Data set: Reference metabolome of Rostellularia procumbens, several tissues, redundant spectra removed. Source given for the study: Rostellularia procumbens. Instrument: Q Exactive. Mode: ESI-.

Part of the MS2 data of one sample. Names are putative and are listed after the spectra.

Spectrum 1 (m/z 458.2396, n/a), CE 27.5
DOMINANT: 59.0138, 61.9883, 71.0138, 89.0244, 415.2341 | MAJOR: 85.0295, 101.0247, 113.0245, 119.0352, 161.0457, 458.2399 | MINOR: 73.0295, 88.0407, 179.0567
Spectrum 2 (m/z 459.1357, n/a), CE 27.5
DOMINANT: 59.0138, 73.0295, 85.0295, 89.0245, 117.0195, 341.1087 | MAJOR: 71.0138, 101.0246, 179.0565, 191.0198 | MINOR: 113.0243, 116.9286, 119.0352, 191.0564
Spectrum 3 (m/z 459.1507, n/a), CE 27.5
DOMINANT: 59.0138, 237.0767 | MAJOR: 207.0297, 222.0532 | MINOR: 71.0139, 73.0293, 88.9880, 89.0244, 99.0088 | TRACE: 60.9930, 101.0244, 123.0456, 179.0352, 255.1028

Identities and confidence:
1 (458.2396): Ion formula probably C22H36NO9-.
Peak formulas, by exact mass: 59.0138 C2H3O2-; 71.0138 C3H3O2-; 73.0295 C3H5O2-; 85.0295 C4H5O2-; 88.0407 C3H6NO2-; 89.0244 C3H5O3-; 101.0247 C4H5O3-; 113.0245 C5H5O3-; 119.0352 C4H7O4-; 161.0457 C6H9O5-; 179.0567 C6H11O6-; 415.2341 C21H35O8- (loss of HNCO); 458.2399 C22H36NO9- precursor
2 (459.1357): Ion formula C16H27O15-; adduct and structure open. Confidence 0.98.
Peak formulas, by exact mass: 59.0138 C2H3O2-; 71.0138 C3H3O2-; 73.0295 C3H5O2-; 85.0295 C4H5O2-; 89.0245 C3H5O3-; 101.0246 C4H5O3-; 113.0243 C5H5O3-; 117.0195 C4H5O4-; 119.0352 C4H7O4-; 179.0565 C6H11O6-; 191.0198 C6H7O7-; 191.0564 C7H11O6-; 341.1087 C12H21O11-
3 (459.1507): Ion C20H27O12-, likely [M+CH3COO]- of C18H24O10; structure open. Confidence 0.90.
Chance of each structure for C18H24O10 [M+CH3COO]-: COC(=O)C=Cc1cc(OC)c(OC2OC(CO)C(O)C(O)C2O)c(OC)c1 0.16; something else 0.84
Peak formulas, by exact mass: 59.0138 C2H3O2-; 71.0139 C3H3O2-; 73.0293 C3H5O2-; 88.9880 C2HO4-; 89.0244 C3H5O3-; 99.0088 C4H3O3-; 179.0352 C9H7O4-; 207.0297 C10H7O5-; 222.0532 C11H10O5-•; 237.0767 C12H13O5-
